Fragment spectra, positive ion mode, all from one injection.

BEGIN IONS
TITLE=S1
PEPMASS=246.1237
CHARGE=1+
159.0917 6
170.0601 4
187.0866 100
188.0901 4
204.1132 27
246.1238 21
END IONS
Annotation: Ion C13H16N3O2+, likely [M+H]+ of C13H15N3O2; structure open. Estimated probability 0.98. It comes off at 165 s.
Candidates for C13H15N3O2 [M+H]+, with the chance of each: N-(1,5-dimethyl-2-oxo-3H-1,4-benzodiazepin-3-yl)acetamide, CC(=O)NC1N=C(C)c2ccccc2N(C)C1=O: 0.04; CC(=O)NC1CC2C(=O)Nc3ccccc3N2C1: 0.04; 4-Acetamidoantipyrine, CC(=O)Nc1c(C)n(C)n(-c2ccccc2)c1=O: 0.03; something else: 0.89
Assigned peaks: 246.1238 = C13H16N3O2+ (precursor); 204.1132 = C11H14N3O+; 187.0866 = C11H11N2O+; 170.0601 = C11H8NO+; 159.0917 = C10H11N2+

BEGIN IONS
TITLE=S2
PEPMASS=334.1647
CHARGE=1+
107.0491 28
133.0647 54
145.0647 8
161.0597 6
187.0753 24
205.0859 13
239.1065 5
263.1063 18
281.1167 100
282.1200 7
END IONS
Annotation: Ion C18H24NO5+, likely [M+NH4]+ of C18H20O5; structure open. Estimated probability 0.98. It comes off at 166 s.
Assigned peaks: 281.1167 = C18H17O3+; 263.1063 = C18H15O2+; 239.1065 = C16H15O2+; 205.0859 = C12H13O3+; 187.0753 = C12H11O2+; 161.0597 = C10H9O2+; 145.0647 = C10H9O+; 133.0647 = C9H9O+; 107.0491 = C7H7O+

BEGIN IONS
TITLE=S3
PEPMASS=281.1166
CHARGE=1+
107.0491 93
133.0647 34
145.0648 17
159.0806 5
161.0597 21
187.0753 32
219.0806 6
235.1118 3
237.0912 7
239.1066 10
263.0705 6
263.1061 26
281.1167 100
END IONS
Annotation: Ion formula C18H17O3+; adduct and structure open. Estimated probability 1.00. May be an in-source fragment of S2. It comes off at 166 s.
Assigned peaks: 281.1167 = C18H17O3+ (precursor); 263.1061 = C18H15O2+; 239.1066 = C16H15O2+; 237.0912 = C16H13O2+; 219.0806 = C16H11O+; 187.0753 = C12H11O2+; 161.0597 = C10H9O2+; 159.0806 = C11H11O+; 145.0648 = C10H9O+; 133.0647 = C9H9O+; 107.0491 = C7H7O+

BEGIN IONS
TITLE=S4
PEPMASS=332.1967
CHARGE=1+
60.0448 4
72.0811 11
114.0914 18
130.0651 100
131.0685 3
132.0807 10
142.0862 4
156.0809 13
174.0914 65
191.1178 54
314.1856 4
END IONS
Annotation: Ion C18H26N3O3+, likely [M+H]+ of C18H25N3O3; structure open. Class: Carboxylic acids and derivatives. Estimated probability 0.99. It comes off at 167 s.
Candidates for C18H25N3O3 [M+H]+, with the chance of each: CC(=O)NC(C(=O)NC(CO)Cc1c[nH]c2ccccc12)C(C)C (in silico): 0.19; something else: 0.81
Assigned peaks: 191.1178 = C11H15N2O+; 174.0914 = C11H12NO+; 156.0809 = C11H10N+; 132.0807 = C9H10N+; 130.0651 = C9H8N+; 114.0914 = C6H12NO+; 72.0811 = C4H10N+

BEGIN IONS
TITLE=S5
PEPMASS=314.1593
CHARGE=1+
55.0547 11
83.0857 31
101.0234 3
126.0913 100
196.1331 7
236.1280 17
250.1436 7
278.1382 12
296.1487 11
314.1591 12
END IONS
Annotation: Ion formula C15H24NO6+; adduct and structure open. Estimated probability 0.97. It comes off at 168 s.
Assigned peaks: 314.1591 = C15H24NO6+ (precursor); 296.1487 = C15H22NO5+; 278.1382 = C15H20NO4+; 250.1436 = C14H20NO3+; 236.1280 = C13H18NO3+; 196.1331 = C11H18NO2+; 126.0913 = C7H12NO+; 83.0857 = C6H11+; 55.0547 = C4H7+

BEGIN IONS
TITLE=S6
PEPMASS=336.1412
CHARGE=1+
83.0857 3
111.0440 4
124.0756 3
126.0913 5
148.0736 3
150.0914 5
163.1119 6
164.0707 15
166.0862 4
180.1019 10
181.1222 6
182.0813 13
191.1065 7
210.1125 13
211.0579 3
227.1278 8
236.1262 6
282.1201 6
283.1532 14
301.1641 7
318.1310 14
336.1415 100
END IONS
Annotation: Ion formula C15H23NNaO6+; adduct and structure open. This ion alone may not settle the call. Estimated probability 0.95. It comes off at 168 s.
Assigned peaks: 336.1415 = C15H23NNaO6+ (precursor); 318.1310 = C15H21NNaO5+; 283.1532 = C15H23O5+; 236.1262 = C11H19NNaO3+; 227.1278 = C12H19O4+; 211.0579 = C8H12NaO5+; 210.1125 = C11H16NO3+; 191.1065 = C12H15O2+; 182.0813 = C9H12NO3+; 181.1222 = C11H17O2+; 180.1019 = C10H14NO2+; 166.0862 = C9H12NO2+; 164.0707 = C9H10NO2+; 163.1119 = C11H15O+; 150.0914 = C9H12NO+; 148.0736 = C7H11NNaO+; 126.0913 = C7H12NO+; 124.0756 = C7H10NO+; 111.0440 = C6H7O2+; 83.0857 = C6H11+

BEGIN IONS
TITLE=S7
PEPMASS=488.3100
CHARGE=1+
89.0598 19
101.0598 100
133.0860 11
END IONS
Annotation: Ion C21H46NO11+, likely [M+NH4]+ of C21H42O11; structure open. Estimated probability 0.94. It comes off at 170 s.
Assigned peaks: 133.0860 = C6H13O3+; 101.0598 = C5H9O2+; 89.0598 = C4H9O2+

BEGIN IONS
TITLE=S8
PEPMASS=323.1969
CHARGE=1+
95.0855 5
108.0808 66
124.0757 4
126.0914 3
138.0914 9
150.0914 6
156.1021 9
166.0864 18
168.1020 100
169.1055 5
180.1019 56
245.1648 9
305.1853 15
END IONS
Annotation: Ion formula probably C17H27N2O4+. Estimated probability 0.64. It comes off at 171 s.
Assigned peaks: 305.1853 = C17H25N2O3+; 245.1648 = C15H21N2O+; 180.1019 = C10H14NO2+; 168.1020 = C9H14NO2+; 166.0864 = C9H12NO2+; 156.1021 = C8H14NO2+; 150.0914 = C9H12NO+; 138.0914 = C8H12NO+; 124.0757 = C7H10NO+; 108.0808 = C7H10N+; 95.0855 = C7H11+

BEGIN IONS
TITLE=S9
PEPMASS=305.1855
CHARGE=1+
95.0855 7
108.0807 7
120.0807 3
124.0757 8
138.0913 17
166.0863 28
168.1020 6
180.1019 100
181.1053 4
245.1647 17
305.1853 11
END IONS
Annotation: Ion formula C17H25N2O3+; adduct and structure open. Estimated probability 0.98. It comes off at 174 s.
Assigned peaks: 305.1853 = C17H25N2O3+ (precursor); 245.1647 = C15H21N2O+; 180.1019 = C10H14NO2+; 168.1020 = C9H14NO2+; 166.0863 = C9H12NO2+; 138.0913 = C8H12NO+; 124.0757 = C7H10NO+; 108.0807 = C7H10N+; 95.0855 = C7H11+

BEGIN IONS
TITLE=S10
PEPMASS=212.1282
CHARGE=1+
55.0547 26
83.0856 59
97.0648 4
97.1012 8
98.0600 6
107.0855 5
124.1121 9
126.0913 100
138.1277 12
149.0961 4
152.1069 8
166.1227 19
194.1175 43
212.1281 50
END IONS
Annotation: Ion formula C11H18NO3+; adduct and structure open. Estimated probability 1.00. It comes off at 174 s.
Assigned peaks: 212.1281 = C11H18NO3+ (precursor); 194.1175 = C11H16NO2+; 166.1227 = C10H16NO+; 152.1069 = C9H14NO+; 138.1277 = C9H16N+; 126.0913 = C7H12NO+; 124.1121 = C8H14N+; 107.0855 = C8H11+; 98.0600 = C5H8NO+; 97.1012 = C7H13+; 97.0648 = C6H9O+; 83.0856 = C6H11+; 55.0547 = C4H7+

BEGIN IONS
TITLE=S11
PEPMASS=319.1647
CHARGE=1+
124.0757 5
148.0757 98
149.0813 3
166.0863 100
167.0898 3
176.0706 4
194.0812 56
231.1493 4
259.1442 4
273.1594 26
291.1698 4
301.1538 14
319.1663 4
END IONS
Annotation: Ion C17H23N2O4+, likely [M+H]+ of C17H22N2O4; structure open. Estimated probability 0.96. It comes off at 177 s.
Assigned peaks: 319.1663 = C17H23N2O4+ (precursor); 301.1538 = C17H21N2O3+; 273.1594 = C16H21N2O2+; 231.1493 = C14H19N2O+; 194.0812 = C10H12NO3+; 176.0706 = C10H10NO2+; 166.0863 = C9H12NO2+; 148.0757 = C9H10NO+; 124.0757 = C7H10NO+

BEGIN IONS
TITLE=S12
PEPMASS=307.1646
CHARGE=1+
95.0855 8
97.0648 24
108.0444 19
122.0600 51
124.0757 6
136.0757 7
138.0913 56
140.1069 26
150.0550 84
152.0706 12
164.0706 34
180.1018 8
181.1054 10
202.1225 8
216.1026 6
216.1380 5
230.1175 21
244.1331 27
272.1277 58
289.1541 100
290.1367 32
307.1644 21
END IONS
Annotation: Ion formula C16H23N2O4+; adduct and structure open. Estimated probability 0.98. It comes off at 177 s.
Assigned peaks: 307.1644 = C16H23N2O4+ (precursor); 289.1541 = C16H21N2O3+; 272.1277 = C16H18NO3+; 244.1331 = C15H18NO2+; 230.1175 = C14H16NO2+; 216.1380 = C14H18NO+; 216.1026 = C13H14NO2+; 202.1225 = C13H16NO+; 180.1018 = C10H14NO2+; 164.0706 = C9H10NO2+; 152.0706 = C8H10NO2+; 150.0550 = C8H8NO2+; 140.1069 = C8H14NO+; 138.0913 = C8H12NO+; 136.0757 = C8H10NO+; 124.0757 = C7H10NO+; 122.0600 = C7H8NO+; 108.0444 = C6H6NO+; 97.0648 = C6H9O+; 95.0855 = C7H11+

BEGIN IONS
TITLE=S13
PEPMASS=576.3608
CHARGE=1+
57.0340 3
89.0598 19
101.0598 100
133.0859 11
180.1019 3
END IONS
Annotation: Ion C25H54NO13+, likely [M+NH4]+ of C25H50O13; structure open. Estimated probability 0.96. It comes off at 177 s.
Candidates for C25H50O13 [M+NH4]+, with the chance of each: COC(=O)CCCOCCOCCOCCOCCOCCOCCOCCOCCOCCOCCO (in silico): 0.07; CCOC(=O)CCOCCOCCOCCOCCOCCOCCOCCOCCOCCOCCO: 0.05; COCCOCCOCCOCCOCCOCCOCCOCCOCCOCCOCCC(=O)OC: 0.03; something else: 0.85
Assigned peaks: 133.0859 = C6H13O3+; 101.0598 = C5H9O2+; 89.0598 = C4H9O2+

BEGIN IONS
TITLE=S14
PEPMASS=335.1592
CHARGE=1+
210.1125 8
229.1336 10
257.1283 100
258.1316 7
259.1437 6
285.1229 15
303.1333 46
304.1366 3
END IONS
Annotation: Ion C17H23N2O5+, likely [M+H]+ of C17H22N2O5; structure open. Estimated probability 0.98. It comes off at 179 s.
Assigned peaks: 303.1333 = C16H19N2O4+; 285.1229 = C16H17N2O3+; 259.1437 = C15H19N2O2+; 257.1283 = C15H17N2O2+; 229.1336 = C14H17N2O+; 210.1125 = C11H16NO3+

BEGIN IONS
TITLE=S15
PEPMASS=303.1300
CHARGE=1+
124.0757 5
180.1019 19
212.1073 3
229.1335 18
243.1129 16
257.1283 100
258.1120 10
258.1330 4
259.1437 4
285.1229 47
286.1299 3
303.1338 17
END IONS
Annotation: Unassigned. It comes off at 180 s.

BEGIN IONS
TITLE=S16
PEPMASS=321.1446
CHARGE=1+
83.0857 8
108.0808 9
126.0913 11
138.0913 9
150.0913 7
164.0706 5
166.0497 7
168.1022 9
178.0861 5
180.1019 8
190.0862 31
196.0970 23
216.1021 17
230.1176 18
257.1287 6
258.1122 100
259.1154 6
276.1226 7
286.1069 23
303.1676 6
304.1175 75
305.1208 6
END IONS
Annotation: Ion formula C16H21N2O5+; adduct and structure open. Estimated probability 0.99. It comes off at 182 s.
Assigned peaks: 304.1175 = C16H18NO5+; 286.1069 = C16H16NO4+; 276.1226 = C15H18NO4+; 258.1122 = C15H16NO3+; 257.1287 = C15H17N2O2+; 230.1176 = C14H16NO2+; 216.1021 = C13H14NO2+; 196.0970 = C10H14NO3+; 190.0862 = C11H12NO2+; 180.1019 = C10H14NO2+; 178.0861 = C10H12NO2+; 168.1022 = C9H14NO2+; 166.0497 = C8H8NO3+; 164.0706 = C9H10NO2+; 150.0913 = C9H12NO+; 138.0913 = C8H12NO+; 126.0913 = C7H12NO+; 108.0808 = C7H10N+; 83.0857 = C6H11+

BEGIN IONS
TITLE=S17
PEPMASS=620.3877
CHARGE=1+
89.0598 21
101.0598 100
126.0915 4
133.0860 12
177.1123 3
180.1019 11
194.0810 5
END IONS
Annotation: Ion C27H58NO14+, likely [M+NH4]+ of C27H54O14; structure open. Estimated probability 0.95. It comes off at 182 s.
Candidates for C27H54O14 [M+NH4]+, with the chance of each: CCOC(=O)CCOCCOCCOCCOCCOCCOCCOCCOCCOCCOCCOCCO: 0.51; CCC(=O)OCCOCCOCCOCCOCCOCCOCCOCCOCCOCCOCCOCCO (in silico): 0.03; something else: 0.46
Assigned peaks: 194.0810 = C10H12NO3+; 180.1019 = C10H14NO2+; 133.0860 = C6H13O3+; 101.0598 = C5H9O2+; 89.0598 = C4H9O2+

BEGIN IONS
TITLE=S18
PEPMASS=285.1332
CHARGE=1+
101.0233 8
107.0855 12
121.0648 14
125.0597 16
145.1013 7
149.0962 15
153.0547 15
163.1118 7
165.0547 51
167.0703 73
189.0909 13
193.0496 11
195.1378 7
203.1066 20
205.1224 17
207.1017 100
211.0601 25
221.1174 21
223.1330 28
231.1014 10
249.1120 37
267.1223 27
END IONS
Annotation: Ion C14H21O6+, likely [M+H]+ of C14H20O6; structure open. Estimated probability 0.98. It comes off at 183 s.
Candidates for C14H20O6 [M+H]+, with the chance of each: Cc1c(CCCC(C)O)oc(CCC(=O)O)c1C(=O)O: 0.21; something else: 0.79
Assigned peaks: 267.1223 = C14H19O5+; 249.1120 = C14H17O4+; 231.1014 = C14H15O3+; 223.1330 = C13H19O3+; 221.1174 = C13H17O3+; 211.0601 = C10H11O5+; 207.1017 = C12H15O3+; 205.1224 = C13H17O2+; 203.1066 = C13H15O2+; 195.1378 = C12H19O2+; 189.0909 = C12H13O2+; 167.0703 = C9H11O3+; 165.0547 = C9H9O3+; 163.1118 = C11H15O+; 153.0547 = C8H9O3+; 149.0962 = C10H13O+; 145.1013 = C11H13+; 125.0597 = C7H9O2+; 121.0648 = C8H9O+; 107.0855 = C8H11+; 101.0233 = C4H5O3+

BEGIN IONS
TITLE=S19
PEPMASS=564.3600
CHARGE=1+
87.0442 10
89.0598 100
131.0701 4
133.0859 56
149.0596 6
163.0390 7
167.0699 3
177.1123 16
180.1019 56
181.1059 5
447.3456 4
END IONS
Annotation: Ion formula C24H54NO13+; adduct and structure open. Class: Organooxygen compounds. Estimated probability 1.00. It comes off at 183 s.
Assigned peaks: 180.1019 = C10H14NO2+; 177.1123 = C8H17O4+; 163.0390 = C9H7O3+; 149.0596 = C9H9O2+; 133.0859 = C6H13O3+; 89.0598 = C4H9O2+; 87.0442 = C4H7O2+

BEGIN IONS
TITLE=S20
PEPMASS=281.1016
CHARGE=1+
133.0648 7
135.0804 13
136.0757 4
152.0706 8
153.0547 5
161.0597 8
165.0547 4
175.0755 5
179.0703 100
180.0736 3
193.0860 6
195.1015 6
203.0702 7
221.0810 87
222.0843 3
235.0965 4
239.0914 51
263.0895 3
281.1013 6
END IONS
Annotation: Ion C14H17O6+, likely [M+H]+ of C14H16O6; structure open. Estimated probability 0.86. It comes off at 184 s.
Assigned peaks: 281.1013 = C14H17O6+ (precursor); 239.0914 = C12H15O5+; 221.0810 = C12H13O4+; 203.0702 = C12H11O3+; 195.1015 = C11H15O3+; 193.0860 = C11H13O3+; 179.0703 = C10H11O3+; 175.0755 = C11H11O2+; 161.0597 = C10H9O2+; 153.0547 = C8H9O3+; 135.0804 = C9H11O+; 133.0648 = C9H9O+

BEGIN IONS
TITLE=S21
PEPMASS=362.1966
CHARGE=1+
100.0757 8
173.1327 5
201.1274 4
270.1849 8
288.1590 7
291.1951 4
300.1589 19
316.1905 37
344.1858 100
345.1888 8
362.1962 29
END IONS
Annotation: Ion C20H28NO5+, likely [M+H]+ of C20H27NO5; structure open. Estimated probability 0.82. It comes off at 185 s.
Assigned peaks: 362.1962 = C20H28NO5+ (precursor); 344.1858 = C20H26NO4+; 316.1905 = C19H26NO3+; 300.1589 = C18H22NO3+; 288.1590 = C17H22NO3+; 270.1849 = C18H24NO+; 173.1327 = C13H17+; 100.0757 = C5H10NO+

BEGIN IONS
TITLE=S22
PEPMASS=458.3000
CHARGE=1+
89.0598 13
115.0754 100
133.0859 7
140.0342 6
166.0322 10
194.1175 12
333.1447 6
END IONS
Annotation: Ion C20H44NO10+, likely [M+NH4]+ of C20H40O10; structure open. Estimated probability 0.90. It comes off at 185 s.
Candidates for C20H40O10 [M+NH4]+, with the chance of each: C=COCCOCCOCCOCCOCCOCCOCCOCCOCCO (in silico): 0.08; CCCOC(=O)CCOCCOCCOCCOCCOCCOCCOCCO (in silico): 0.05; something else: 0.87
Assigned peaks: 194.1175 = C11H16NO2+; 133.0859 = C6H13O3+; 115.0754 = C6H11O2+; 89.0598 = C4H9O2+

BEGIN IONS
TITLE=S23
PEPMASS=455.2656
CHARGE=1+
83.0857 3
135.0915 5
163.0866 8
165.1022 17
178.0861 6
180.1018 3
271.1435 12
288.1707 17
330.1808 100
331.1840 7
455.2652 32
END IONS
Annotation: Ion formula C25H35N4O4+; adduct and structure open. Estimated probability 0.91. It comes off at 186 s.
Assigned peaks: 455.2652 = C25H35N4O4+ (precursor); 330.1808 = C18H24N3O3+; 288.1707 = C16H22N3O2+; 271.1435 = C16H19N2O2+; 178.0861 = C10H12NO2+; 165.1022 = C9H13N2O+; 163.0866 = C9H11N2O+; 135.0915 = C8H11N2+

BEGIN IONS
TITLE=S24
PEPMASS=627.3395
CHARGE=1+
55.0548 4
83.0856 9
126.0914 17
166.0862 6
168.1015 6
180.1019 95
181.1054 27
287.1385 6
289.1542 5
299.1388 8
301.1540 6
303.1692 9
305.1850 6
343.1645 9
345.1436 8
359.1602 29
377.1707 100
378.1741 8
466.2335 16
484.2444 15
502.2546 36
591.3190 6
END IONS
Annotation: Ion C33H47N4O8+, likely [M+H]+ of C33H46N4O8; structure open. Estimated probability 0.96. It comes off at 187 s.
Assigned peaks: 591.3190 = C33H43N4O6+; 502.2546 = C26H36N3O7+; 484.2444 = C26H34N3O6+; 466.2335 = C26H32N3O5+; 377.1707 = C19H25N2O6+; 359.1602 = C19H23N2O5+; 345.1436 = C18H21N2O5+; 343.1645 = C19H23N2O4+; 305.1850 = C17H25N2O3+; 303.1692 = C17H23N2O3+; 301.1540 = C17H21N2O3+; 299.1388 = C17H19N2O3+; 289.1542 = C16H21N2O3+; 287.1385 = C16H19N2O3+; 180.1019 = C10H14NO2+; 168.1015 = C9H14NO2+; 166.0862 = C9H12NO2+; 126.0914 = C7H12NO+; 83.0856 = C6H11+; 55.0548 = C4H7+

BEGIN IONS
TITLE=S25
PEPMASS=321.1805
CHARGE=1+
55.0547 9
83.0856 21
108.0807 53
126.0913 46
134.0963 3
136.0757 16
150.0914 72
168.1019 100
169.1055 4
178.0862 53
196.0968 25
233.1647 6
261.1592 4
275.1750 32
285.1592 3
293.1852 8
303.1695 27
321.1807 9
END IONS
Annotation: Ion formula C17H25N2O4+; adduct and structure open. Estimated probability 1.00. It comes off at 187 s.
Assigned peaks: 321.1807 = C17H25N2O4+ (precursor); 303.1695 = C17H23N2O3+; 293.1852 = C16H25N2O3+; 275.1750 = C16H23N2O2+; 233.1647 = C14H21N2O+; 196.0968 = C10H14NO3+; 178.0862 = C10H12NO2+; 168.1019 = C9H14NO2+; 150.0914 = C9H12NO+; 136.0757 = C8H10NO+; 126.0913 = C7H12NO+; 108.0807 = C7H10N+; 83.0856 = C6H11+; 55.0547 = C4H7+

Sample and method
Organism or sample type: Homo sapiens
Mass spectrometer: Q Exactive
Preparation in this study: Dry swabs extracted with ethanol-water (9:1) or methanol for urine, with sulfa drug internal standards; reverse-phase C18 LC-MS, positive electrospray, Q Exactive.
Sample: extract: ethanol-water (9:1); material: feces; method: C18 positive ESI, Q Exactive; clinical group: healthy
Title: Amerindians UrbanizationGradient
Repository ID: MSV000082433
